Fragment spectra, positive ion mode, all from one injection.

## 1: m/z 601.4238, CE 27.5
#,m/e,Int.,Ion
1,67.0549,95,C5H7+
2,69.0342,84,C4H5O+
3,79.0548,121,C6H7+
4,81.0706,171,C6H9+
5,91.0547,190,C7H7+
6,93.0704,333,C7H9+
7,95.0860,182,C7H11+
8,105.0703,329,C8H9+
9,107.0860,207,C8H11+
10,109.1018,85,C8H13+
11,119.0858,361,C9H11+
12,121.1015,163,C9H13+
13,123.0807,147,C8H11O+
14,131.0853,151,C10H11+
15,133.1010,189,C10H13+
16,135.0804,110,C9H11O+
17,137.0959,105,C9H13O+
18,143.0856,117,C11H11+
19,145.1011,257,C11H13+
20,147.0805,251,C10H11O+
21,151.0756,117,C9H11O2+
22,157.1012,173,C12H13+
23,159.1169,156,C12H15+
24,163.1118,89,C11H15O+
25,165.0912,443,C10H13O2+
26,169.1012,90,C13H13+
27,171.1170,125,C13H15+
28,181.1225,105,C11H17O2+
29,203.1432,167,C14H19O+
30,221.1535,999,C14H21O2+
31,222.1567,100,
32,441.2967,99,
33,491.3507,110,C33H47O3+ (loss of C7H10O)
34,521.3592,128,
35,583.4136,117,C40H55O3+ (loss of H2O)
36,601.4231,434,C40H57O4+ precursor
Interpretation: Ion formula C40H57O4+; adduct and structure open. Likely class: Prenol lipids. Confidence 1.00.

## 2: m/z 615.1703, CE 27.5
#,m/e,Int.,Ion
1,69.0342,59,C4H5O+
2,81.0341,49,C5H5O+
3,85.0290,90,C4H5O2+
4,109.0287,45,C6H5O2+
5,127.0391,60,C6H7O3+
6,313.0704,57,C17H13O6+
7,337.0704,56,C19H13O6+
8,352.0939,70,
9,367.1173,999,C21H19O6+
Interpretation: C30H31O14+; most likely C30H30O14 as [M+H]+. No structure assigned. Likely class: Flavonoids. Confidence 0.96.

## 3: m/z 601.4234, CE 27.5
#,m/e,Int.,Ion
1,55.0549,187,C4H7+
2,67.0549,305,C5H7+
3,69.0705,176,C5H9+
4,79.0547,212,C6H7+
5,81.0705,440,C6H9+
6,91.0547,441,C7H7+
7,93.0704,547,C7H9+
8,95.0494,201,C6H7O+
9,95.0861,315,C7H11+
10,105.0703,699,C8H9+
11,107.0860,368,C8H11+
12,109.0650,182,C7H9O+
13,109.1016,218,C8H13+
14,117.0701,207,C9H9+
15,119.0859,693,C9H11+
16,121.1015,268,C9H13+
17,123.0807,271,C8H11O+
18,129.0698,198,C10H9+
19,131.0859,329,C10H11+
20,133.1013,366,C10H13+
21,143.0858,291,C11H11+
22,145.1011,571,C11H13+
23,147.0805,266,C10H11O+
24,147.1168,185,C11H15+
25,151.0753,178,C9H11O2+
26,157.1014,414,C12H13+
27,159.1167,346,C12H15+
28,165.0909,478,C10H13O2+
29,169.1010,212,C13H13+
30,171.1164,183,C13H15+
31,183.1164,199,C14H15+
32,195.1167,167,C15H15+
33,197.1324,163,C15H17+
34,203.1428,183,C14H19O+
35,221.1533,999,C14H21O2+
36,601.4236,340,C40H57O4+ precursor
Interpretation: Ion formula C40H57O4+; adduct and structure open. Likely class: Prenol lipids. Confidence 0.98.

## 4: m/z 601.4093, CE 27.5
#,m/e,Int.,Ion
1,55.0550,161,C4H7+
2,67.0550,262,C5H7+
3,69.0706,284,C5H9+
4,79.0549,142,C6H7+
5,81.0705,450,C6H9+
6,85.0290,204,C4H5O2+
7,93.0704,326,C7H9+
8,95.0860,999,C7H11+
9,105.0702,382,C8H9+
10,107.0859,583,C8H11+
11,109.1014,736,C8H13+
12,119.0857,481,C9H11+
13,121.1013,532,C9H13+
14,123.1169,306,C9H15+
15,133.1012,483,C10H13+
16,135.1169,457,C10H15+
17,141.0180,159,C6H5O4+
18,145.1010,163,C11H13+
19,147.1167,338,C11H15+
20,149.1326,210,C11H17+
21,159.1167,192,C12H15+
22,161.1323,366,C12H17+
23,163.1480,235,C12H19+
24,175.1481,261,C13H19+
25,177.1637,259,C13H21+
26,187.1482,191,C14H19+
27,189.1637,737,C14H21+
28,191.1794,585,C14H23+
29,201.1638,210,C15H21+
30,203.1792,425,C15H23+
31,205.1947,166,C15H25+
32,215.1793,178,C16H23+
33,217.1949,414,C16H25+
34,229.1946,160,C17H25+
35,407.3667,642,C30H47+ (loss of C6H10O7)
36,601.4124,240,C36H57O7+ precursor
Interpretation: Ion formula C36H57O7+; adduct and structure open. Confidence 0.99.

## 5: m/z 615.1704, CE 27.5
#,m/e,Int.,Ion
1,69.0343,51,C4H5O+
2,81.0341,44,C5H5O+
3,85.0290,84,C4H5O2+
4,127.0391,53,C6H7O3+
5,313.0704,46,C17H13O6+
6,337.0704,47,C19H13O6+
7,352.0939,64,
8,367.1175,999,C21H19O6+
Interpretation: C30H31O14+; most likely C30H30O14 as [M+H]+. No structure assigned. Likely class: Flavonoids. Confidence 0.97.

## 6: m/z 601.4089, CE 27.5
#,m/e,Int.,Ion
1,67.0550,255,C5H7+
2,69.0706,251,C5H9+
3,81.0705,429,C6H9+
4,83.0861,151,C6H11+
5,85.0290,175,C4H5O2+
6,91.0546,149,C7H7+
7,93.0703,308,C7H9+
8,95.0860,999,C7H11+
9,105.0702,332,C8H9+
10,107.0859,580,C8H11+
11,109.1015,863,C8H13+
12,119.0857,545,C9H11+
13,121.1013,480,C9H13+
14,123.1170,309,C9H15+
15,133.1012,416,C10H13+
16,135.1169,435,C10H15+
17,141.0181,144,C6H5O4+
18,145.1012,186,C11H13+
19,147.1168,344,C11H15+
20,149.1324,271,C11H17+
21,159.1167,222,C12H15+
22,161.1323,371,C12H17+
23,163.1482,239,C12H19+
24,173.1328,137,C13H17+
25,175.1482,299,C13H19+
26,177.1637,332,C13H21+
27,187.1478,178,C14H19+
28,189.1637,740,C14H21+
29,191.1794,550,C14H23+
30,201.1638,198,C15H21+
31,203.1795,420,C15H23+
32,205.1948,189,C15H25+
33,215.1792,203,C16H23+
34,217.1950,354,C16H25+
35,229.1951,185,C17H25+
36,407.3671,606,C30H47+ (loss of C6H10O7)
Interpretation: Ion formula C36H57O7+; adduct and structure open. Confidence 0.99.

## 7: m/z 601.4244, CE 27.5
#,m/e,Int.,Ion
1,57.0707,103,C4H9+
2,67.0550,128,C5H7+
3,69.0344,95,C4H5O+
4,79.0551,141,C6H7+
5,81.0706,192,C6H9+
6,91.0548,242,C7H7+
7,93.0703,386,C7H9+
8,95.0497,113,C6H7O+
9,95.0860,259,C7H11+
10,105.0703,479,C8H9+
11,107.0859,205,C8H11+
12,109.0652,102,C7H9O+
13,109.1013,113,C8H13+
14,117.0704,85,C9H9+
15,119.0858,492,C9H11+
16,121.1015,255,C9H13+
17,123.0807,171,C8H11O+
18,131.0857,183,C10H11+
19,133.1014,244,C10H13+
20,135.0805,152,C9H11O+
21,137.0962,142,C9H13O+
22,142.0778,85,
23,143.0856,167,C11H11+
24,145.1011,346,C11H13+
25,147.0804,306,C10H11O+
26,151.0755,149,C9H11O2+
27,157.1012,190,C12H13+
28,159.1167,203,C12H15+
29,163.1116,92,C11H15O+
30,165.0910,503,C10H13O2+
31,171.1169,136,C13H15+
32,203.1430,199,C14H19O+
33,221.1535,999,C14H21O2+
34,491.3520,100,C33H47O3+ (loss of C7H10O)
35,583.4138,142,C40H55O3+ (loss of H2O)
36,601.4238,353,C40H57O4+ precursor
Interpretation: Ion formula C40H57O4+; adduct and structure open. Likely class: Prenol lipids. Confidence 0.98.

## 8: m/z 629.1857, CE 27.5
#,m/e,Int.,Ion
1,69.0342,101,C4H5O+
2,81.0341,80,C5H5O+
3,85.0290,146,C4H5O2+
4,87.0082,46,C3H3O3+
5,97.0288,51,C5H5O2+
6,109.0287,65,C6H5O2+
7,127.0390,101,C6H7O3+
8,309.0752,157,C18H13O5+
9,321.0758,44,C19H13O5+
10,345.1118,93,C22H17O4+
11,363.1222,396,C22H19O5+
12,381.1327,999,C22H21O6+
13,543.1857,67,C28H31O11+ (loss of C3H2O3)
14,585.1959,49,C30H33O12+ (loss of CO2)
15,629.1855,239,C31H33O14+ precursor
Interpretation: C31H33O14+; most likely C31H32O14 as [M+H]+. No structure assigned. Confidence 0.99.

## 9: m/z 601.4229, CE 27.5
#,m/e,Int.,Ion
1,67.0549,79,C5H7+
2,79.0547,102,C6H7+
3,81.0705,117,C6H9+
4,91.0547,172,C7H7+
5,93.0705,275,C7H9+
6,95.0496,68,C6H7O+
7,95.0859,199,C7H11+
8,105.0703,281,C8H9+
9,107.0861,167,C8H11+
10,109.0651,82,C7H9O+
11,109.1013,97,C8H13+
12,119.0858,303,C9H11+
13,121.1012,183,C9H13+
14,123.0805,135,C8H11O+
15,129.0698,86,C10H9+
16,131.0858,152,C10H11+
17,133.1013,180,C10H13+
18,135.0804,97,C9H11O+
19,137.0958,108,C9H13O+
20,143.0852,98,C11H11+
21,145.1010,221,C11H13+
22,147.0800,189,C10H11O+
23,147.1167,93,C11H15+
24,151.0753,94,C9H11O2+
25,157.1015,171,C12H13+
26,159.1173,131,C12H15+
27,165.0910,384,C10H13O2+
28,169.1010,92,C13H13+
29,171.1162,92,C13H15+
30,183.1167,96,C14H15+
31,203.1430,147,C14H19O+
32,221.1534,999,C14H21O2+
33,353.2432,75,
34,521.3589,197,
35,583.4117,109,
36,601.4257,297,C40H57O4+ precursor
Interpretation: Ion formula C40H57O4+; adduct and structure open. Likely class: Prenol lipids. Confidence 1.00.

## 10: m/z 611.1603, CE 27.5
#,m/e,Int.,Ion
1,85.0290,124,C4H5O2+
2,137.0233,256,C7H5O3+
3,147.0440,102,C9H7O2+
4,310.0469,211,C17H10O6+•
5,311.0547,705,C17H11O6+
6,313.0703,100,C17H13O6+
7,323.0546,468,C18H11O6+
8,324.0617,163,
9,325.0710,115,C18H13O6+
10,337.0696,242,C19H13O6+
11,341.0651,876,C18H13O7+
12,349.0696,96,
13,351.0856,162,C20H15O6+
14,353.0652,609,C19H13O7+
15,365.0652,284,
16,367.0808,206,C20H15O7+
17,371.0753,145,C19H15O8+
18,377.0635,159,
19,391.0816,119,
20,395.0757,462,
21,407.0755,250,
22,419.0750,209,
23,425.0864,402,
24,437.0862,197,
25,443.0975,342,C22H19O10+ (loss of C5H12O6)
26,455.0973,292,
27,473.1075,999,C23H21O11+ (loss of C4H10O5)
28,491.1170,209,C23H23O12+ (loss of C4H8O4)
29,497.1079,250,C25H21O11+ (loss of C2H10O5)
30,515.1168,193,
31,527.1177,273,C26H23O12+ (loss of CH8O4)
32,539.1180,215,C27H23O12+ (loss of H8O4)
33,545.1292,130,C26H25O13+ (loss of CH6O3)
34,557.1282,296,C27H25O13+ (loss of 3 H2O)
35,575.1390,287,C27H27O14+ (loss of 2 H2O)
36,593.1490,140,C27H29O15+ (loss of H2O)
Interpretation: Ion formula C27H31O16+; adduct and structure open. Confidence 1.00.

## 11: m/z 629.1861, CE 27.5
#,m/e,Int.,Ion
1,69.0342,76,C4H5O+
2,81.0341,52,C5H5O+
3,85.0290,83,C4H5O2+
4,127.0391,58,C6H7O3+
5,309.0751,42,C18H13O5+
6,312.0625,42,
7,325.0706,53,C18H13O6+
8,327.0857,115,C18H15O6+
9,351.0858,80,C20H15O6+
10,363.1227,56,C22H19O5+
11,366.1096,109,C21H18O6+•
12,381.1330,999,C22H21O6+
13,397.1280,41,C22H21O7+
14,543.1862,69,C28H31O11+ (loss of C3H2O3)
15,585.1962,133,C30H33O12+ (loss of CO2)
16,629.1857,365,C31H33O14+ precursor
Interpretation: C31H33O14+; most likely C31H32O14 as [M+H]+. No structure assigned. Confidence 0.97.

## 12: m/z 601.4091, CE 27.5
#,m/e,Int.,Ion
1,55.0551,134,C4H7+
2,67.0550,251,C5H7+
3,69.0706,257,C5H9+
4,81.0705,468,C6H9+
5,83.0860,146,C6H11+
6,85.0290,187,C4H5O2+
7,91.0547,135,C7H7+
8,93.0704,327,C7H9+
9,95.0860,999,C7H11+
10,105.0701,393,C8H9+
11,107.0858,602,C8H11+
12,109.1014,732,C8H13+
13,119.0857,575,C9H11+
14,121.1013,547,C9H13+
15,123.1169,310,C9H15+
16,133.1012,457,C10H13+
17,135.1168,418,C10H15+
18,145.1012,191,C11H13+
19,147.1167,404,C11H15+
20,149.1323,240,C11H17+
21,159.1167,200,C12H15+
22,161.1324,382,C12H17+
23,163.1481,234,C12H19+
24,175.1481,257,C13H19+
25,177.1636,315,C13H21+
26,187.1480,201,C14H19+
27,189.1636,733,C14H21+
28,191.1793,561,C14H23+
29,201.1636,246,C15H21+
30,203.1794,398,C15H23+
31,205.1951,213,C15H25+
32,215.1794,197,C16H23+
33,217.1950,371,C16H25+
34,229.1951,192,C17H25+
35,297.2579,142,C22H33+
36,407.3670,605,C30H47+ (loss of C6H10O7)
Interpretation: Ion formula C36H57O7+; adduct and structure open. Confidence 0.99.

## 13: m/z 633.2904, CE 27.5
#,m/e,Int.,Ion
1,127.0390,47,C6H7O3+
2,167.0702,999,C9H11O3+
3,193.0858,63,C11H13O3+
4,211.0964,67,C11H15O4+
5,367.1172,127,C21H19O6+
Interpretation: Ion formula C33H45O12+; adduct and structure open. Confidence 0.92.

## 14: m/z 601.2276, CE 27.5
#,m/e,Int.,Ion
1,283.0601,104,C16H11O5+
2,295.0602,174,C17H11O5+
3,309.0393,223,C17H9O6+
4,311.0548,898,C17H11O6+
5,323.0912,420,C19H15O5+
6,325.0704,124,C18H13O6+
7,327.0499,48,C17H11O7+
8,337.1071,93,C20H17O5+
9,365.1018,57,C21H17O6+
10,383.1123,257,C21H19O7+
11,473.1076,55,C23H21O11+ (loss of C8H16O)
12,485.1447,45,C25H25O10+ (loss of C6H12O2)
13,545.1652,999,C27H29O12+ (loss of C4H8)
14,601.2277,304,C31H37O12+ precursor
Interpretation: C31H37O12+; most likely C31H36O12 as [M+H]+. No structure assigned. Confidence 0.98.

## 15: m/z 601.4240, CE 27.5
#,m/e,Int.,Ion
1,55.0551,263,C4H7+
2,67.0550,296,C5H7+
3,69.0706,221,C5H9+
4,79.0548,341,C6H7+
5,81.0704,435,C6H9+
6,83.0497,205,C5H7O+
7,91.0547,608,C7H7+
8,93.0703,820,C7H9+
9,95.0497,303,C6H7O+
10,95.0860,381,C7H11+
11,105.0702,977,C8H9+
12,107.0859,753,C8H11+
13,109.1014,364,C8H13+
14,117.0701,232,C9H9+
15,119.0857,999,C9H11+
16,121.1013,814,C9H13+
17,129.0702,224,C10H9+
18,131.0856,410,C10H11+
19,133.1012,526,C10H13+
20,142.0776,230,C11H10+•
21,143.0855,471,C11H11+
22,145.1011,693,C11H13+
23,147.1167,245,C11H15+
24,157.1012,579,C12H13+
25,159.1168,364,C12H15+
26,167.1065,784,C10H15O2+
27,169.1011,310,C13H13+
28,171.1167,360,C13H15+
29,173.1323,230,C13H17+
30,183.1167,274,C14H15+
31,195.1169,256,C15H15+
32,197.1322,244,C15H17+
33,209.1328,222,C16H17+
34,221.1538,246,C14H21O2+
35,233.1538,299,C15H21O2+
36,601.4242,223,C40H57O4+ precursor
Interpretation: Ion formula C40H57O4+; adduct and structure open. Likely class: Prenol lipids. Confidence 0.99.

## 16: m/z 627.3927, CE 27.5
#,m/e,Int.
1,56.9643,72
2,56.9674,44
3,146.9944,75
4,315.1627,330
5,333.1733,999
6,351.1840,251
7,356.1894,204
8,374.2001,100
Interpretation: Not annotated.

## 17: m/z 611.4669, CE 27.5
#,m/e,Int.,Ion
1,55.0551,183,C4H7+
2,67.0550,381,C5H7+
3,69.0707,152,C5H9+
4,79.0549,306,C6H7+
5,81.0705,381,C6H9+
6,83.0861,76,C6H11+
7,91.0548,238,C7H7+
8,93.0704,335,C7H9+
9,95.0860,340,C7H11+
10,105.0702,257,C8H9+
11,107.0859,214,C8H11+
12,109.1015,144,C8H13+
13,117.0699,95,C9H9+
14,119.0857,220,C9H11+
15,121.1013,154,C9H13+
16,129.0698,65,C10H9+
17,131.0857,154,C10H11+
18,133.1014,172,C10H13+
19,135.1168,116,C10H15+
20,143.0859,91,C11H11+
21,145.1012,165,C11H13+
22,147.1169,128,C11H15+
23,149.1328,68,C11H17+
24,157.1012,98,C12H13+
25,159.1170,145,C12H15+
26,161.1324,92,C12H17+
27,171.1173,102,C13H15+
28,173.1327,103,C13H17+
29,185.1328,78,C14H17+
30,187.1484,67,C14H19+
31,241.1961,74,C18H25+
32,259.2053,125,C18H27O+
33,333.2429,75,C21H33O3+
34,335.2578,206,C21H35O3+
35,593.4560,85,C39H61O4+ (loss of H2O)
36,611.4666,999,C39H63O5+ precursor
Interpretation: Ion formula C39H63O5+; adduct and structure open. Confidence 0.99.

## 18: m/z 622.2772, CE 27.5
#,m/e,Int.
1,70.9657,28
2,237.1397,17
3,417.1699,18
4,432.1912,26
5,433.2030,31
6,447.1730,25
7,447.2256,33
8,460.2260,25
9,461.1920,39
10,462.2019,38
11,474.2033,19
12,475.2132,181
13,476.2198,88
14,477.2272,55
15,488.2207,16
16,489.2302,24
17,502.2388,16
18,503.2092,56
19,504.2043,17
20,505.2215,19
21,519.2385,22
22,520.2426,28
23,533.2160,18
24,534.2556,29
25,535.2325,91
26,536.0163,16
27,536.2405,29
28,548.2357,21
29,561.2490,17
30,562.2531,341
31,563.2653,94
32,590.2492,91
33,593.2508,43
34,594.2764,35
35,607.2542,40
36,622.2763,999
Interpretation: No annotation.

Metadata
Study organism: Ormosia hosiei
Acquired on: Q Exactive
Study: Reference metabolome of Ormosia hosiei, several tissues, redundant spectra removed
